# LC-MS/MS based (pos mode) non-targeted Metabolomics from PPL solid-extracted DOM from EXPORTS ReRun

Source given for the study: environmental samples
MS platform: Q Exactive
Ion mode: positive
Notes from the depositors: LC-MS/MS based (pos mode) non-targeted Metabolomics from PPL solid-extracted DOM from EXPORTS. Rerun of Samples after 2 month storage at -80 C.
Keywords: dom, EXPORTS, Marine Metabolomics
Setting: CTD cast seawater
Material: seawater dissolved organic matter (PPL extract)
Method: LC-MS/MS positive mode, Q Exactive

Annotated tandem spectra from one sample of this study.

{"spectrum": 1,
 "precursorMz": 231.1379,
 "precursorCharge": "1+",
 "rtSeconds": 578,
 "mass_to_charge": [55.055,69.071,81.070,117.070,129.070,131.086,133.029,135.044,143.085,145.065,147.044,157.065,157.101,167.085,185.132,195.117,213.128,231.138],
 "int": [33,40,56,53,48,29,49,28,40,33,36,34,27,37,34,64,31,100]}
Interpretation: Composition C15H19O2+; not identified further.
Peaks:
  55.055 C4H7+
  69.071 C5H9+
  81.070 C6H9+
  117.070 C9H9+
  129.070 C10H9+
  131.086 C10H11+
  133.029 C8H5O2+ loss of C7H14
  135.044 C8H7O2+ loss of C7H12
  143.085 C11H11+ loss of C4H8O2
  145.065 C10H9O+ loss of C5H10O
  147.044 C9H7O2+ loss of C6H12
  157.065 C11H9O+ loss of C4H10O
  157.101 C12H13+ loss of C3H6O2
  167.085 C13H11+ loss of C2H8O2
  185.132 C14H17+ loss of CH2O2
  195.117 C15H15+ loss of 2 H2O
  213.128 C15H17O+ loss of H2O
  231.138 C15H19O2+ precursor

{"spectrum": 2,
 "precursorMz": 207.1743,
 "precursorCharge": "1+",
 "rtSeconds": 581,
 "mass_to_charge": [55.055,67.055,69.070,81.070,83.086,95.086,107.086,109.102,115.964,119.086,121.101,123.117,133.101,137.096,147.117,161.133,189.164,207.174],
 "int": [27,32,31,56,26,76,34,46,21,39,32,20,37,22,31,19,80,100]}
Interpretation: Composition C14H23O+; not identified further.
Peaks:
  55.055 C4H7+
  67.055 C5H7+
  69.070 C5H9+
  81.070 C6H9+
  83.086 C6H11+
  95.086 C7H11+
  107.086 C8H11+
  109.102 C8H13+ loss of C6H10O
  119.086 C9H11+ loss of C5H12O
  121.101 C9H13+ loss of C5H10O
  123.117 C9H15+ loss of C5H8O
  133.101 C10H13+ loss of C4H10O
  137.096 C9H13O+ loss of C5H10
  147.117 C11H15+ loss of C3H8O
  161.133 C12H17+ loss of C2H6O
  189.164 C14H21+ loss of H2O
  207.174 C14H23O+ precursor

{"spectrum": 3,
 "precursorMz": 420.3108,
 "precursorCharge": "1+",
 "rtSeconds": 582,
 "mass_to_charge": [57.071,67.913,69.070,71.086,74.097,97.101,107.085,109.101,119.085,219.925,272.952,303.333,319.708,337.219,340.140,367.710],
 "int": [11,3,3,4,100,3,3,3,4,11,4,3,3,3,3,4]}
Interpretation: Composition C25H42NO4+; not identified further.
Peaks:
  57.071 C4H9+
  74.097 C4H12N+

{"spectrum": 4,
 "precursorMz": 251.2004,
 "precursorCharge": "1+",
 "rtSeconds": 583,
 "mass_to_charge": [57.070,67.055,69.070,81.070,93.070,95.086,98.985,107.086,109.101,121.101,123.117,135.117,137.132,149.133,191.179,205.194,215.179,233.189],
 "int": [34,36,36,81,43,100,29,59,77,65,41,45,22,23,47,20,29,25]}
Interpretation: Composition C16H27O2+; not identified further.
Peaks:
  57.070 C4H9+
  67.055 C5H7+
  69.070 C5H9+
  81.070 C6H9+
  93.070 C7H9+
  95.086 C7H11+
  107.086 C8H11+
  109.101 C8H13+
  121.101 C9H13+
  123.117 C9H15+
  135.117 C10H15+
  137.132 C10H17+
  149.133 C11H17+
  191.179 C14H23+ loss of C2H4O2
  215.179 C16H23+ loss of 2 H2O

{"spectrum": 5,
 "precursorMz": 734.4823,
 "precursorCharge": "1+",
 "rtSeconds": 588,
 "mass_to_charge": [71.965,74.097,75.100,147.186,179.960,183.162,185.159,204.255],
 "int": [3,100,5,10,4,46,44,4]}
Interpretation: Not annotated.

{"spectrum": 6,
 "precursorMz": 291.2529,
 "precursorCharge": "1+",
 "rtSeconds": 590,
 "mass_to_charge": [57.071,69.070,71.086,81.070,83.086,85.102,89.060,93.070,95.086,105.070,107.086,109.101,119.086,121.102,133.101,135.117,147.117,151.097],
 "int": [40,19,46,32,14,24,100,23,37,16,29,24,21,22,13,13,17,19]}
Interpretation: Ion C16H35O4+, likely [M+H]+ of C16H34O4; structure open.
Structure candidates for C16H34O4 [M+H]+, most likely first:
  2-[2-(2-decoxyethoxy)ethoxy]ethanol, CCCCCCCCCCOCCOCCOCCO (0.28)
  other (0.72)
Peaks:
  57.071 C4H9+
  69.070 C5H9+
  71.086 C5H11+
  81.070 C6H9+
  83.086 C6H11+
  85.102 C6H13+
  93.070 C7H9+
  95.086 C7H11+
  105.070 C8H9+
  107.086 C8H11+
  109.101 C8H13+
  119.086 C9H11+
  121.102 C9H13+
  133.101 C10H13+
  135.117 C10H15+
  147.117 C11H15+
  151.097 C6H15O4+

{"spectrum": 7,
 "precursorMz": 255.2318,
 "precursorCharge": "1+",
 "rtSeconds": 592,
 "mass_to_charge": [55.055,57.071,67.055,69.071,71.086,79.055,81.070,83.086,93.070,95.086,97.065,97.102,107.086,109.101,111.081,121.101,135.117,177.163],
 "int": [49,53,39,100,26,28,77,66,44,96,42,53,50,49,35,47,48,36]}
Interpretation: Composition C16H31O2+; not identified further. Class: Fatty Acyls.
Peaks:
  55.055 C4H7+
  57.071 C4H9+
  67.055 C5H7+
  69.071 C5H9+
  71.086 C5H11+
  79.055 C6H7+
  81.070 C6H9+
  83.086 C6H11+
  93.070 C7H9+
  95.086 C7H11+
  97.065 C6H9O+
  97.102 C7H13+
  107.086 C8H11+
  109.101 C8H13+
  111.081 C7H11O+
  121.101 C9H13+
  135.117 C10H15+
  177.163 C13H21+ loss of C3H10O2

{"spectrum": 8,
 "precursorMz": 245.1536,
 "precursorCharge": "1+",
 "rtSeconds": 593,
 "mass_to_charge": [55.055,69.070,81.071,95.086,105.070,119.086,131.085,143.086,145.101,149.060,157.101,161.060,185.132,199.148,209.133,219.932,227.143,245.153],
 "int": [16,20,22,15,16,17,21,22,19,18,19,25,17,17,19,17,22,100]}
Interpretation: Composition C16H21O2+; not identified further.
Peaks:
  55.055 C4H7+
  69.070 C5H9+
  81.071 C6H9+
  95.086 C7H11+
  105.070 C8H9+
  119.086 C9H11+
  131.085 C10H11+
  143.086 C11H11+
  149.060 C9H9O2+ loss of C7H12
  157.101 C12H13+ loss of C4H8O2
  161.060 C10H9O2+ loss of C6H12
  199.148 C15H19+ loss of CH2O2
  209.133 C16H17+ loss of 2 H2O
  227.143 C16H19O+ loss of H2O
  245.153 C16H21O2+ precursor

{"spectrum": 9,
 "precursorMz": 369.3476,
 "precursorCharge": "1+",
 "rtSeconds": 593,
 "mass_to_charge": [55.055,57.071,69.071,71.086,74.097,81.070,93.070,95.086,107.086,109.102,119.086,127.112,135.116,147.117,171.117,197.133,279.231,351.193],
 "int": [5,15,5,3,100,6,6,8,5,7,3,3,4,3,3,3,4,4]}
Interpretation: Composition C22H45N2O2+; not identified further.
Peaks:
  55.055 C4H7+
  57.071 C4H9+
  69.071 C5H9+
  74.097 C4H12N+
  81.070 C6H9+
  93.070 C7H9+
  95.086 C7H11+
  107.086 C8H11+
  109.102 C8H13+

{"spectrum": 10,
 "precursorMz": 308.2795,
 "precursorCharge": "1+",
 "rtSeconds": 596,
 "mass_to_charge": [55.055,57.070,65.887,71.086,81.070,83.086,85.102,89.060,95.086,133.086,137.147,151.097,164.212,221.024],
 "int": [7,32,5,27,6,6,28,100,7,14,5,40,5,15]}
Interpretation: Ion C16H38NO4+, likely [M+NH4]+ of C16H34O4; structure open.
Structure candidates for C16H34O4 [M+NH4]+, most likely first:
  2-[2-(2-decoxyethoxy)ethoxy]ethanol, CCCCCCCCCCOCCOCCOCCO (0.49)
  2-[2-[2-(8-methylnonoxy)ethoxy]ethoxy]ethanol, CC(C)CCCCCCCOCCOCCOCCO (0.14)
  2-[2-[2-(3-methylnonoxy)ethoxy]ethoxy]ethanol, CCCCCCC(C)CCOCCOCCOCCO (0.06)
  2-[2-[2-(7-methylnonoxy)ethoxy]ethoxy]ethanol, CCC(C)CCCCCCOCCOCCOCCO (0.04)
  other (0.27)
Peaks:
  55.055 C4H7+
  57.070 C4H9+
  71.086 C5H11+
  81.070 C6H9+
  83.086 C6H11+
  85.102 C6H13+
  95.086 C7H11+
  151.097 C6H15O4+

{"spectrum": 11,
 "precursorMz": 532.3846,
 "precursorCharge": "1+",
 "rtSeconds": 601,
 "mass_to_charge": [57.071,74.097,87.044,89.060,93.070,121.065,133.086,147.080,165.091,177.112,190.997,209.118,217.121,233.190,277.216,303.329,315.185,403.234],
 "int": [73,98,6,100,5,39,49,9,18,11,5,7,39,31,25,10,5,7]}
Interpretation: Composition C28H54NO8+; not identified further.
Peaks:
  57.071 C4H9+
  87.044 C4H7O2+
  93.070 C7H9+
  121.065 C8H9O+
  147.080 C10H11O+
  165.091 C10H13O2+
  209.118 C12H17O3+
  233.190 C16H25O+
  403.234 C20H35O8+

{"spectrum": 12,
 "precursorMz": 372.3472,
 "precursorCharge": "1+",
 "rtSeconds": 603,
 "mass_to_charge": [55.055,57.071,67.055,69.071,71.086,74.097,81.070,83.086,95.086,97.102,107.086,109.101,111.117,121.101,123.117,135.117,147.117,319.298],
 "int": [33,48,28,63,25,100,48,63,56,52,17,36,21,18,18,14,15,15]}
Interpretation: Composition C22H46NO3+; not identified further.
Peaks:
  55.055 C4H7+
  57.071 C4H9+
  67.055 C5H7+
  69.071 C5H9+
  71.086 C5H11+
  81.070 C6H9+
  83.086 C6H11+
  95.086 C7H11+
  97.102 C7H13+
  107.086 C8H11+
  109.101 C8H13+
  111.117 C8H15+
  121.101 C9H13+
  123.117 C9H15+
  135.117 C10H15+
  147.117 C11H15+

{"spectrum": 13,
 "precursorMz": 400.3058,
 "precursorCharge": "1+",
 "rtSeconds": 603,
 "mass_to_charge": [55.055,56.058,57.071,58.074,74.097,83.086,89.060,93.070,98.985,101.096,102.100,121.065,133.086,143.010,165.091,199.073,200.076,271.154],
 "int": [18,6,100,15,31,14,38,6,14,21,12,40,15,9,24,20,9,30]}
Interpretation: Composition C22H42NO5+; not identified further.
Peaks:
  55.055 C4H7+
  57.071 C4H9+
  83.086 C6H11+
  93.070 C7H9+
  101.096 C6H13O+
  121.065 C8H9O+
  165.091 C10H13O2+
  271.154 C14H23O5+

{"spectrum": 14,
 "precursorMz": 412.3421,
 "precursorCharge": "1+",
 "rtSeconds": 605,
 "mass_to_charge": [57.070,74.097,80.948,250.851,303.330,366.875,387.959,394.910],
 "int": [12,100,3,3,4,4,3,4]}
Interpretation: Composition C24H46NO4+; not identified further.
Peaks:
  57.070 C4H9+
  74.097 C4H12N+

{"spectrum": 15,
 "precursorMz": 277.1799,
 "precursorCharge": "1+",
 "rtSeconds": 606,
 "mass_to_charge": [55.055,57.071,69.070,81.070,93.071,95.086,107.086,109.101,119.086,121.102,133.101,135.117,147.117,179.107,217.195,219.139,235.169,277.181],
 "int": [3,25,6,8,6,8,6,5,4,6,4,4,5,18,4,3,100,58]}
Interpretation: Composition C17H25O3+; not identified further.
Peaks:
  57.071 C4H9+
  69.070 C5H9+
  81.070 C6H9+
  93.071 C7H9+
  95.086 C7H11+
  107.086 C8H11+
  109.101 C8H13+
  121.102 C9H13+
  147.117 C11H15+
  179.107 C11H15O2+ loss of C6H10O
  235.169 C15H23O2+ loss of C2H2O
  277.181 C17H25O3+ precursor

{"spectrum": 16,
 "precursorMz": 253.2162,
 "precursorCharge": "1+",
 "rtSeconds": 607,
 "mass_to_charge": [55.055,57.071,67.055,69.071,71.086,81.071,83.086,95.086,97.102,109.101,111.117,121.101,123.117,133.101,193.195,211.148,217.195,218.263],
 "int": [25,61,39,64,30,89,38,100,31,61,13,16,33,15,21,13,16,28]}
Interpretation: Composition C16H29O2+; not identified further.
Peaks:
  55.055 C4H7+
  57.071 C4H9+
  67.055 C5H7+
  69.071 C5H9+
  71.086 C5H11+
  81.071 C6H9+
  83.086 C6H11+
  95.086 C7H11+
  97.102 C7H13+
  109.101 C8H13+
  111.117 C8H15+
  121.101 C9H13+
  123.117 C9H15+
  133.101 C10H13+
  193.195 C14H25+ loss of C2H4O2
  217.195 C16H25+ loss of 2 H2O

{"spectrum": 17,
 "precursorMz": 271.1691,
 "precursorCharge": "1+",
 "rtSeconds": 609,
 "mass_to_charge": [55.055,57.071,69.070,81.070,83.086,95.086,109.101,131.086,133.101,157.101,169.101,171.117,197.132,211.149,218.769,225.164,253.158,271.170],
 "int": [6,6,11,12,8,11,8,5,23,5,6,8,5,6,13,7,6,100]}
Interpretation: Composition C18H23O2+; not identified further.
Peaks:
  55.055 C4H7+
  57.071 C4H9+
  69.070 C5H9+
  81.070 C6H9+
  83.086 C6H11+
  95.086 C7H11+
  109.101 C8H13+
  131.086 C10H11+
  133.101 C10H13+
  157.101 C12H13+
  169.101 C13H13+
  171.117 C13H15+
  211.149 C16H19+ loss of C2H4O2
  225.164 C17H21+ loss of CH2O2
  271.170 C18H23O2+ precursor

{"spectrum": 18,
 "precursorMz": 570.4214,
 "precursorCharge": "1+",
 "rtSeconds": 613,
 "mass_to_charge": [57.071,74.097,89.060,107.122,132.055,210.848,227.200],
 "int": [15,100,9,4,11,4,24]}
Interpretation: Composition C28H60NO10+; not identified further.
Peaks:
  57.071 C4H9+
  89.060 C4H9O2+
  227.200 C14H27O2+

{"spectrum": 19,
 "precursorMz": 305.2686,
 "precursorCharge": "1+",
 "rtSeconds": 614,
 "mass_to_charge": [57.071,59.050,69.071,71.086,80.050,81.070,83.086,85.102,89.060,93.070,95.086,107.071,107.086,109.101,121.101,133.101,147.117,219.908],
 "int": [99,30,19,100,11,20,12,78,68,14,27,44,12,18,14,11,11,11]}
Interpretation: Ion C17H37O4+, likely [M+H]+ of C17H36O4; structure open. Class: Organooxygen compounds.
Structure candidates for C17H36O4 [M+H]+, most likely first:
  2-[2-(2-undecoxyethoxy)ethoxy]ethanol, CCCCCCCCCCCOCCOCCOCCO (0.30)
  2-[2-[2-(8-methyldecoxy)ethoxy]ethoxy]ethanol, CCC(C)CCCCCCCOCCOCCOCCO (0.03)
  other (0.67)
Peaks:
  57.071 C4H9+
  59.050 C3H7O+
  69.071 C5H9+
  71.086 C5H11+
  81.070 C6H9+
  83.086 C6H11+
  85.102 C6H13+
  93.070 C7H9+
  95.086 C7H11+
  107.071 C4H11O3+
  107.086 C8H11+
  109.101 C8H13+
  121.101 C9H13+
  133.101 C10H13+
  147.117 C11H15+

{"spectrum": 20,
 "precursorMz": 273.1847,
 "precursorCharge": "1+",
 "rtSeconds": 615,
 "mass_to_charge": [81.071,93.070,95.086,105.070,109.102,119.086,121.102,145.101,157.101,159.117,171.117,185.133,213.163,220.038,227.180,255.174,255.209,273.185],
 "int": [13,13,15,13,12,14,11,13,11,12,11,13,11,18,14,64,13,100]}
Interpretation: Composition C18H25O2+; not identified further.
Peaks:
  81.071 C6H9+
  93.070 C7H9+
  95.086 C7H11+
  105.070 C8H9+
  109.102 C8H13+
  119.086 C9H11+
  121.102 C9H13+
  145.101 C11H13+
  157.101 C12H13+
  159.117 C12H15+
  171.117 C13H15+
  185.133 C14H17+ loss of C4H8O2
  227.180 C17H23+ loss of CH2O2
  255.174 C18H23O+ loss of H2O
  273.185 C18H25O2+ precursor

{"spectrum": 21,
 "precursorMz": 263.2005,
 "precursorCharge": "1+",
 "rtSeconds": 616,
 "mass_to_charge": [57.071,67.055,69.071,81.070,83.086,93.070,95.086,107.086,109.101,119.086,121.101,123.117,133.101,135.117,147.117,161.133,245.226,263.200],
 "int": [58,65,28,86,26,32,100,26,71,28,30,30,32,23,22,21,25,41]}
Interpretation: Composition C17H27O2+; not identified further.
Peaks:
  57.071 C4H9+
  67.055 C5H7+
  69.071 C5H9+
  81.070 C6H9+
  83.086 C6H11+
  93.070 C7H9+
  95.086 C7H11+
  107.086 C8H11+
  109.101 C8H13+
  119.086 C9H11+
  121.101 C9H13+
  123.117 C9H15+
  133.101 C10H13+
  135.117 C10H15+
  147.117 C11H15+
  161.133 C12H17+
  263.200 C17H27O2+ precursor

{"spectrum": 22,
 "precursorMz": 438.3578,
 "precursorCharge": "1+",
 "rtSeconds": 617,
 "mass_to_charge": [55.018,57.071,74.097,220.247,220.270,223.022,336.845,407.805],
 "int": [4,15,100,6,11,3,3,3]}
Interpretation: Composition C26H48NO4+; not identified further.
Peaks:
  57.071 C4H9+

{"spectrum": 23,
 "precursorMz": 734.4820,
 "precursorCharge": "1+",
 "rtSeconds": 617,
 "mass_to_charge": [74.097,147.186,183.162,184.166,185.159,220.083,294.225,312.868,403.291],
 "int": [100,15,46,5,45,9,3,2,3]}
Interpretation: Not annotated.

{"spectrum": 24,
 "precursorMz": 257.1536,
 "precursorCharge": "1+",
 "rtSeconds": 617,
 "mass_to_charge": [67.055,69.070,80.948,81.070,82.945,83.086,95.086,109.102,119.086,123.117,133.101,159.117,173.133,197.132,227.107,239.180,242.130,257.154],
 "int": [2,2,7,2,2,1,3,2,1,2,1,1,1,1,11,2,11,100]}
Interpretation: Composition C17H21O2+; not identified further.
Peaks:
  67.055 C5H7+
  69.070 C5H9+
  81.070 C6H9+
  83.086 C6H11+
  95.086 C7H11+
  109.102 C8H13+
  119.086 C9H11+
  123.117 C9H15+
  133.101 C10H13+
  159.117 C12H15+ loss of C5H6O2
  173.133 C13H17+ loss of C4H4O2
  197.132 C15H17+ loss of C2H4O2
  227.107 C15H15O2+ loss of C2H6
  242.130 C16H18O2+•
  257.154 C17H21O2+ precursor

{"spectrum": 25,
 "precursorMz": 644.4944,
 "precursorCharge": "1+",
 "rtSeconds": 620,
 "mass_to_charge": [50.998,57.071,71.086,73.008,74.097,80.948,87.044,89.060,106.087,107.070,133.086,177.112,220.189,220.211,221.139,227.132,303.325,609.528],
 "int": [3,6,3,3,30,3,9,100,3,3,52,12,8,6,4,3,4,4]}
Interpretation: Composition C32H70NO11+; not identified further.
Peaks:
  57.071 C4H9+
  87.044 C4H7O2+
  89.060 C4H9O2+
  133.086 C6H13O3+
  177.112 C8H17O4+

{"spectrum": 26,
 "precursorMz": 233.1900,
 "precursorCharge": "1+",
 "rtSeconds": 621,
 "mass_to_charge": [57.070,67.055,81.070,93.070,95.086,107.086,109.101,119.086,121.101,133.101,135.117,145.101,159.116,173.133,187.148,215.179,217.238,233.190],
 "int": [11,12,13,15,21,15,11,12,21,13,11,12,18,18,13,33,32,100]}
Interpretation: Composition C16H25O+; not identified further.
Peaks:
  57.070 C4H9+
  67.055 C5H7+
  81.070 C6H9+
  93.070 C7H9+
  95.086 C7H11+
  107.086 C8H11+
  109.101 C8H13+
  119.086 C9H11+
  121.101 C9H13+
  133.101 C10H13+
  135.117 C10H15+ loss of C6H10O
  173.133 C13H17+ loss of C3H8O
  187.148 C14H19+ loss of C2H6O
  215.179 C16H23+ loss of H2O
  233.190 C16H25O+ precursor

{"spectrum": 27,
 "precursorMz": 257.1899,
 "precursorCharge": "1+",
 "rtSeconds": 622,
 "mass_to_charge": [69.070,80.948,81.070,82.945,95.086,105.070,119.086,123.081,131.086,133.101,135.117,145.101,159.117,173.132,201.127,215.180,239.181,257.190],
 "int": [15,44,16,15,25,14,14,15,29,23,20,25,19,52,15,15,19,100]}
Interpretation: Composition C18H25O+; not identified further.
Peaks:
  69.070 C5H9+
  81.070 C6H9+
  95.086 C7H11+
  105.070 C8H9+
  119.086 C9H11+
  123.081 C8H11O+
  131.086 C10H11+
  133.101 C10H13+
  135.117 C10H15+
  145.101 C11H13+
  159.117 C12H15+ loss of C6H10O
  173.132 C13H17+ loss of C5H8O
  201.127 C14H17O+ loss of C4H8
  215.180 C16H23+ loss of C2H2O
  239.181 C18H23+ loss of H2O
  257.190 C18H25O+ precursor

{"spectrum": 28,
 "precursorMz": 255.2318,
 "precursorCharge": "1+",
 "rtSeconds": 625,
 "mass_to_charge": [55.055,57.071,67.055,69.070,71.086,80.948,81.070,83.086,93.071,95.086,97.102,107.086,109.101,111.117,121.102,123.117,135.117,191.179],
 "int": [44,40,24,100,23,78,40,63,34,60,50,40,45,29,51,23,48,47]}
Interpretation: Composition C16H31O2+; not identified further.
Peaks:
  55.055 C4H7+
  57.071 C4H9+
  67.055 C5H7+
  69.070 C5H9+
  71.086 C5H11+
  81.070 C6H9+
  83.086 C6H11+
  93.071 C7H9+
  95.086 C7H11+
  97.102 C7H13+
  107.086 C8H11+
  109.101 C8H13+
  111.117 C8H15+
  121.102 C9H13+
  123.117 C9H15+
  135.117 C10H15+
  191.179 C14H23+ loss of C2H8O2

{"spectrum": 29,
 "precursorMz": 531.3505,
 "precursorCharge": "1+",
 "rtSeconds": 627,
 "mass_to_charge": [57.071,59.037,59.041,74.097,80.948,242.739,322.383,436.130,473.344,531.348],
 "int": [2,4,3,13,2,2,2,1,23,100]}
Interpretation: No annotation.
